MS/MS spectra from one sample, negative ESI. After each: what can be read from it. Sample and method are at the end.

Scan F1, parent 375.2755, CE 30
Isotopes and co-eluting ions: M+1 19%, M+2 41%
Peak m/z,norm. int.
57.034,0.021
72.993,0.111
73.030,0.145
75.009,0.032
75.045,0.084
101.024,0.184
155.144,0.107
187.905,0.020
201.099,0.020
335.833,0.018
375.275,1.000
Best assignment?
C20H39O6-; most likely C20H40O6 as [M-H]-. No structure assigned. Retention 850 s.
Peak formulas, by exact mass: 375.275 C20H39O6- precursor; 155.144 C10H19O-; 101.024 C4H5O3-; 75.045 C3H7O2-; 75.009 C2H3O3-; 73.030 C3H5O2-; 72.993 C2HO3-; 57.034 C3H5O-

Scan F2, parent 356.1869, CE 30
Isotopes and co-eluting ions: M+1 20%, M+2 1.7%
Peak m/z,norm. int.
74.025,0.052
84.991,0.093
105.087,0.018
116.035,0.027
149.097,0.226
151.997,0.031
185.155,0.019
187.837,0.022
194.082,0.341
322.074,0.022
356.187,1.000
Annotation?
Best ion formula, uncertain: C21H26NO4-. Retention 858 s.
Peak formulas, by exact mass: 356.187 C21H26NO4- precursor; 194.082 C10H12NO3-; 185.155 C11H21O2-; 149.097 C10H13O-; 116.035 C4H6NO3-; 74.025 C2H4NO2-

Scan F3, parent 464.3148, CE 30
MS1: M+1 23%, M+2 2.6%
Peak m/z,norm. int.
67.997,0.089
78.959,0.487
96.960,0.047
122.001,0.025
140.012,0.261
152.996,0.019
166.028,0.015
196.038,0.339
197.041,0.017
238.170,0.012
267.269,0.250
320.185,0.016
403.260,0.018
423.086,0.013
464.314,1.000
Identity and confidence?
The ion is C23H47NO6P-. Likely class: Glycerophospholipids. Retention 856 s.
Peak formulas, by exact mass: 464.314 C23H47NO6P- precursor; 267.269 C18H35O-; 196.038 C5H11NO5P-; 140.012 C2H7NO4P-; 122.001 C2H5NO3P-; 78.959 O3P-

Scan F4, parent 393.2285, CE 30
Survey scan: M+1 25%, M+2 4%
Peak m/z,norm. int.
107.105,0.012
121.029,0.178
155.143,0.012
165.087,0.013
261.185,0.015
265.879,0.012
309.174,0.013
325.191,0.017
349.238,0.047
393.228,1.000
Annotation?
C22H33O6-; most likely C22H34O6 as [M-H]-. No structure assigned. Likely class: Benzene and substituted derivatives. Retention 845 s.
Peak formulas, by exact mass: 393.228 C22H33O6- precursor; 349.238 C21H33O4- (loss of CO2); 261.185 C17H25O2-; 155.143 C10H19O-; 121.029 C7H5O2-

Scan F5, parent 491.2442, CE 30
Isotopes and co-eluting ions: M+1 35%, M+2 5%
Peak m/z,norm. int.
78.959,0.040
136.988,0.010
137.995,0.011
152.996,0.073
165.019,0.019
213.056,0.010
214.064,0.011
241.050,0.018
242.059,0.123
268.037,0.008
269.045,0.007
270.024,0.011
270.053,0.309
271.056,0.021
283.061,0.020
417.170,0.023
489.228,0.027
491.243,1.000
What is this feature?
C30H35O6-; most likely C30H36O6 as [M-H]-. No structure assigned. Retention 860 s.
Possible structures for C30H36O6 [M-H]- (probability): CC1(O)CCC2C(C3C1CCC3(C)C(c1ccccc1)c1c(O)c(C=O)c(O)c(C=O)c1O)C2(C)C, p=0.28; CC1CCC(C(c2ccccc2)c2c(O)c(C=O)c(O)c(C=O)c2O)C2(C)CCC(C(C)(C)O)C=C12, p=0.10; not listed, p=0.62
Peak formulas, by exact mass: 491.243 C30H35O6- precursor; 417.170 C26H25O5- (loss of C4H10O); 283.061 C16H11O5-; 270.053 C15H10O5-•; 242.059 C14H10O4-•; 241.050 C14H9O4-; 165.019 C8H5O4-

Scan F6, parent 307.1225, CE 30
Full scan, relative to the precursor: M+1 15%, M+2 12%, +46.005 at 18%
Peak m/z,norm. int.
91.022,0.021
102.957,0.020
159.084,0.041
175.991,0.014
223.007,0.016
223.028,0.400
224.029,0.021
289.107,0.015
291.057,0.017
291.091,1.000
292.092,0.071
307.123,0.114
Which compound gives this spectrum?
Level 4: C13H24O6S | [M-H]-. Retention 814 s.
Peak formulas, by exact mass: 307.123 C13H23O6S- precursor; 291.091 C12H19O6S- (loss of CH4); 223.028 C7H11O6S- (loss of C6H12); 159.084 C8H15OS-

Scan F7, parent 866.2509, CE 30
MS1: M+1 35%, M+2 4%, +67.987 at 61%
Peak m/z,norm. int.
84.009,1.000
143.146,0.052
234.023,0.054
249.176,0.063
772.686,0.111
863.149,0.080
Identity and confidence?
No annotation. Retention 814 s.

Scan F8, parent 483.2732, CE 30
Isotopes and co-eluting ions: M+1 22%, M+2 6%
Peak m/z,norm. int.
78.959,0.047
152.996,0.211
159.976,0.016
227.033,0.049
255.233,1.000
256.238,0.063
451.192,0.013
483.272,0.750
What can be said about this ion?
lysophosphatidylglycerol; LPG 16:0; C22H45O9P; [M-H]-. Branching and the place of the chain on the backbone are not determined. Retention 875 s.
Peak formulas, by exact mass: 483.272 C22H44O9P- precursor; 255.233 C16H31O2-; 227.033 C6H12O7P-; 152.996 C3H6O5P-; 78.959 O3P-

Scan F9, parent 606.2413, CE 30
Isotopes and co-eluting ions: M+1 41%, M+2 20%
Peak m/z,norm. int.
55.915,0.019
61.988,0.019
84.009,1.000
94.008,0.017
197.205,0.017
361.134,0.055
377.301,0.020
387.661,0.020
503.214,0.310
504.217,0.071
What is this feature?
No confident match or formula. Retention 893 s.

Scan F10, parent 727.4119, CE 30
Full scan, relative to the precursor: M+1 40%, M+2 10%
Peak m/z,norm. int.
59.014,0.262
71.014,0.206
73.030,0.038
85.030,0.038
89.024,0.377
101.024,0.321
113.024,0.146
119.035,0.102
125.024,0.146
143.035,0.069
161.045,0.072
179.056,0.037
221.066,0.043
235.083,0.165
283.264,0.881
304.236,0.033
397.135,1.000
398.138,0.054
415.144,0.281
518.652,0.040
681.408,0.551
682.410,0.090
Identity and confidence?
The ion is C34H63O16-. Retention 838 s.
Peak formulas, by exact mass: 681.408 C33H61O14- (loss of CH2O2); 397.135 C15H25O12-; 283.264 C18H35O2-; 235.083 C9H15O7-; 221.066 C8H13O7-; 161.045 C6H9O5-; 143.035 C6H7O4-; 125.024 C6H5O3-; 119.035 C4H7O4-; 113.024 C5H5O3-; 101.024 C4H5O3-; 89.024 C3H5O3-; 71.014 C3H3O2-; 59.014 C2H3O2-

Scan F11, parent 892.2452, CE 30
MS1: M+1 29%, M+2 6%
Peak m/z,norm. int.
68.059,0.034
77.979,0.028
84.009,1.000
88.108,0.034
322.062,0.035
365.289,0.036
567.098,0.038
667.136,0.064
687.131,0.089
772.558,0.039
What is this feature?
No confident match or formula. Retention 812 s.

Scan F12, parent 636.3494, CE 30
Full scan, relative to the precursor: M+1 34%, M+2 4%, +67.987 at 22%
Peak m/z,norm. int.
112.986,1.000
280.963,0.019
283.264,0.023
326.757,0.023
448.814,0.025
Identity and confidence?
Unassigned. Retention 848 s.

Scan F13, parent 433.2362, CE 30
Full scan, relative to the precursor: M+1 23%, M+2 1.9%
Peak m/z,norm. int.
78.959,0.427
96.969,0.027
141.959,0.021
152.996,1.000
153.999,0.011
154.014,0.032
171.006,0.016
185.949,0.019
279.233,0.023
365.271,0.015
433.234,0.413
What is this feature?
C21H38O7P-; most likely C21H39O7P as [M-H]-. No structure assigned. Likely class: Glycerophospholipids. Retention 833 s.
Peak formulas, by exact mass: 433.234 C21H38O7P- precursor; 152.996 C3H6O5P-; 78.959 O3P-

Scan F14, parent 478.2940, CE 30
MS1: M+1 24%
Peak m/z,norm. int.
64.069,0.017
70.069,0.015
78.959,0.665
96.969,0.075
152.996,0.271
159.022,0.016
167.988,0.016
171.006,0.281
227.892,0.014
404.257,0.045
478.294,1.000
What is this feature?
C23H45NO7P-; most likely C23H46NO7P as [M-H]-. No structure assigned. Likely class: Glycerophospholipids. Retention 835 s.
Possible structures for C23H46NO7P [M-H]- (probability): GP-NAE 18:1, CCCCCCCCC=CCCCCCCCC(=O)NCCOP(=O)(O)OCC(O)CO, p=0.49; CCCCCCCCC=CCCCCCCCC(=O)C(CN)OP(=O)(O)OCC(O)CO, p=0.08; not listed, p=0.43
Peak formulas, by exact mass: 478.294 C23H45NO7P- precursor; 404.257 C20H39NO5P- (loss of C3H6O2); 171.006 C3H8O6P-; 152.996 C3H6O5P-; 96.969 H2O4P-; 78.959 O3P-

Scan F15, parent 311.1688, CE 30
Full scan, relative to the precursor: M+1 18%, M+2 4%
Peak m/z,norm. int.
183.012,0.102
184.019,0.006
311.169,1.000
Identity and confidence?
C17H27O3S-; most likely C17H28O3S as [M-H]-. No structure assigned. Likely class: Benzene and substituted derivatives. Retention 850 s.
Possible structures for C17H28O3S [M-H]- (probability): 4-undecan-3-ylbenzenesulfonic acid, CCCCCCCCC(CC)c1ccc(S(=O)(=O)O)cc1, p=0.13; 4-undecan-6-ylbenzenesulfonic acid, CCCCCC(CCCCC)c1ccc(S(=O)(=O)O)cc1, p=0.11; C11-LAS, CCCCCCC(CCCC)c1ccc(S(=O)(=O)O)cc1, p=0.07; 4-undecan-2-ylbenzenesulfonic acid, CCCCCCCCCC(C)c1ccc(S(=O)(=O)O)cc1, p=0.07; not listed, p=0.62
Peak formulas, by exact mass: 311.169 C17H27O3S- precursor; 183.012 C8H7O3S-

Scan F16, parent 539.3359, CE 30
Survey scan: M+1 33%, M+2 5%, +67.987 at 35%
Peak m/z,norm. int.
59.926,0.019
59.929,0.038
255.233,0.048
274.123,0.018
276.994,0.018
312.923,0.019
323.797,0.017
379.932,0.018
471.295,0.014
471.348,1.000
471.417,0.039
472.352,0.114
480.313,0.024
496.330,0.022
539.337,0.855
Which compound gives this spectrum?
The ion is C31H48NaO6-. This ion alone may not settle the call. Retention 822 s.
Peak formulas, by exact mass: 539.337 C31H48NaO6- precursor; 471.348 C30H47O4- (loss of CHNaO2); 255.233 C16H31O2-

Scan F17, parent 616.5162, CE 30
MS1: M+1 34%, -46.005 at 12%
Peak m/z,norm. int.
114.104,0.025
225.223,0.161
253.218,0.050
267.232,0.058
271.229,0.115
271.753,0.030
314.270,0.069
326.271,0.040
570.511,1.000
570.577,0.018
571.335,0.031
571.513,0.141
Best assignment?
The ion is C35H70NO7-. Likely class: Sphingolipids. Retention 915 s.
Peak formulas, by exact mass: 570.511 C34H68NO5- (loss of CH2O2); 314.270 C18H36NO3-; 271.229 C16H31O3-; 267.232 C17H31O2-; 253.218 C16H29O2-; 225.223 C15H29O-

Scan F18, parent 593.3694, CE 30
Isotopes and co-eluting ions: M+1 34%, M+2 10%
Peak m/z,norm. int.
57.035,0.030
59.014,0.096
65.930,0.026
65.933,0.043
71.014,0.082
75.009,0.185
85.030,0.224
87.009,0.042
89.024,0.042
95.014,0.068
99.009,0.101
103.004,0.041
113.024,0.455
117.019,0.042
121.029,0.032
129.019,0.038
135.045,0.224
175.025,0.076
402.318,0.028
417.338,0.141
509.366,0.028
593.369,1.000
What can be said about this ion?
C33H53O9-; most likely C33H54O9 as [M-H]-. No structure assigned. Retention 838 s.
Peak formulas, by exact mass: 593.369 C33H53O9- precursor; 417.338 C27H45O3-; 175.025 C6H7O6-; 135.045 C8H7O2-; 129.019 C5H5O4-; 121.029 C7H5O2-; 117.019 C4H5O4-; 113.024 C5H5O3-; 103.004 C3H3O4-; 99.009 C4H3O3-; 95.014 C5H3O2-; 89.024 C3H5O3-; 87.009 C3H3O3-; 85.030 C4H5O2-; 75.009 C2H3O3-; 71.014 C3H3O2-; 59.014 C2H3O2-; 57.035 C3H5O-

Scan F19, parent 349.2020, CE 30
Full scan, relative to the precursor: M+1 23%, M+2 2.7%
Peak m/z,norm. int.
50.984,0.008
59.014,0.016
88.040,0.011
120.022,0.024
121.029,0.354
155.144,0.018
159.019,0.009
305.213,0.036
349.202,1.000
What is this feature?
C20H29O5-; most likely C20H30O5 as [M-H]-. No structure assigned. Likely class: Benzene and substituted derivatives. Retention 849 s.
Possible structures for C20H30O5 [M-H]- (probability): CCCCCCCCCCOCCOC(=O)c1ccc(C(=O)O)cc1 (in silico), p=0.14; not listed, p=0.86
Peak formulas, by exact mass: 349.202 C20H29O5- precursor; 305.213 C19H29O3- (loss of CO2); 155.144 C10H19O-; 121.029 C7H5O2-; 59.014 C2H3O2-

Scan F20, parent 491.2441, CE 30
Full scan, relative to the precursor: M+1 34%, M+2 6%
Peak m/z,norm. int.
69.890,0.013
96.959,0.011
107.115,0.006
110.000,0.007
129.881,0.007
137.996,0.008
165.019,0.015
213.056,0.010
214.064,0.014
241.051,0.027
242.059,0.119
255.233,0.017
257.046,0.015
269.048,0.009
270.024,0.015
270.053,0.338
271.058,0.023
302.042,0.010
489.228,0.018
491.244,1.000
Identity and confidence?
C30H35O6-; most likely C30H36O6 as [M-H]-. No structure assigned. Retention 828 s.
Possible structures for C30H36O6 [M-H]- (probability): CC1(O)CCC2C(C3C1CCC3(C)C(c1ccccc1)c1c(O)c(C=O)c(O)c(C=O)c1O)C2(C)C, p=0.28; CC1CCC(C(c2ccccc2)c2c(O)c(C=O)c(O)c(C=O)c2O)C2(C)CCC(C(C)(C)O)C=C12, p=0.10; not listed, p=0.62
Peak formulas, by exact mass: 491.244 C30H35O6- precursor; 270.053 C15H10O5-•; 257.046 C14H9O5-; 242.059 C14H10O4-•; 241.051 C14H9O4-; 165.019 C8H5O4-

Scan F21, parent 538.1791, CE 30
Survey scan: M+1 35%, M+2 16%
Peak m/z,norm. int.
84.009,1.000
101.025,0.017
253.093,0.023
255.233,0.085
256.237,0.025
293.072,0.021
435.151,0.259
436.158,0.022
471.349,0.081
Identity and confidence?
Level 4: C21H32NO15-. Retention 816 s.
Peak formulas, by exact mass: 435.151 C18H27O12-; 84.009 C3H2NO2-

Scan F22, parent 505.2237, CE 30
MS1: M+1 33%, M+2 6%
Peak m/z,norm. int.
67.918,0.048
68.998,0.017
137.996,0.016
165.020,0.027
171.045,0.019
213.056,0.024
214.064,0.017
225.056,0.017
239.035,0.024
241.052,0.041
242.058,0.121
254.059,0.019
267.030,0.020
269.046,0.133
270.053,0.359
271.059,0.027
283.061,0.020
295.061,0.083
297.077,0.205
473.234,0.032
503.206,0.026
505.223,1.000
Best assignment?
C30H33O7-; most likely C30H34O7 as [M-H]-. No structure assigned. Retention 867 s.
Peak formulas, by exact mass: 505.223 C30H33O7- precursor; 297.077 C17H13O5-; 295.061 C17H11O5-; 283.061 C16H11O5-; 270.053 C15H10O5-•; 269.046 C15H9O5-; 242.058 C14H10O4-•; 225.056 C14H9O3-; 213.056 C13H9O3-; 171.045 C11H7O2-; 165.020 C8H5O4-; 68.998 C3HO2-

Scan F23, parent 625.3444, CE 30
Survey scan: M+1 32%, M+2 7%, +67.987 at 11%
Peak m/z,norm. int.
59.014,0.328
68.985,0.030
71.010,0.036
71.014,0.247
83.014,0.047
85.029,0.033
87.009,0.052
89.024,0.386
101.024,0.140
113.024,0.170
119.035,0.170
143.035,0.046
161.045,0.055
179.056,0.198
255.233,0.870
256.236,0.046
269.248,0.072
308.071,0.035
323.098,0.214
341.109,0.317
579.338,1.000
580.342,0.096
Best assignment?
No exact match. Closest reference: *OCC1OC(OC2OC(CO)C(O)C(O)C2O)C(O)C(O)C1O with * = one 10:0 acyl chain ([M+HCOO]- 541.2502), shifted by +84.0939 (+C6H12). That gives C28H52O12 ([M+HCOO]-). The scaffold is a hypothesis. Retention 814 s.
Peak formulas, by exact mass: 579.338 C28H51O12- (loss of CH2O2); 341.109 C12H21O11-; 323.098 C12H19O10-; 269.248 C17H33O2-; 255.233 C16H31O2-; 179.056 C6H11O6-; 161.045 C6H9O5-; 143.035 C6H7O4-; 119.035 C4H7O4-; 113.024 C5H5O3-; 101.024 C4H5O3-; 89.024 C3H5O3-; 87.009 C3H3O3-; 85.029 C4H5O2-; 83.014 C4H3O2-; 71.014 C3H3O2-; 59.014 C2H3O2-

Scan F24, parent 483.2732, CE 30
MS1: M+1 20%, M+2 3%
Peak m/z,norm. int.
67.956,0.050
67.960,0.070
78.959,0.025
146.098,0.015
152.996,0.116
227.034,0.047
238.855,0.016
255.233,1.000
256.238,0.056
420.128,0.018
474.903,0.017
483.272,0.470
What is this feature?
Fragments are those of a lysophosphatidylglycerol. Mass fits LPG 16:0, C22H45O9P, as [M-H]-. Branching and the place of the chain on the backbone are not determined. Retention 854 s.
Peak formulas, by exact mass: 483.272 C22H44O9P- precursor; 255.233 C16H31O2-; 152.996 C3H6O5P-

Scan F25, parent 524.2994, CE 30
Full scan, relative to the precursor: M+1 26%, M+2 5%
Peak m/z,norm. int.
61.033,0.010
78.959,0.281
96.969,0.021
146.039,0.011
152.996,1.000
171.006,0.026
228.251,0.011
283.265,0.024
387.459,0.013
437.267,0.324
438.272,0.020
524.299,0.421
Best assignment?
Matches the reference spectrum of LPS 18:0: C24H48NO9P, ion [M-H]-. (lysophosphatidylserine). Retention 856 s.
Peak formulas, by exact mass: 524.299 C24H47NO9P- precursor; 437.267 C21H42O7P- (loss of C3H5NO2); 283.265 C18H35O2-; 171.006 C3H8O6P-; 152.996 C3H6O5P-; 78.959 O3P-

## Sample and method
Mass spectrometer: Thermo Scientific Q Exactive Plus
Repository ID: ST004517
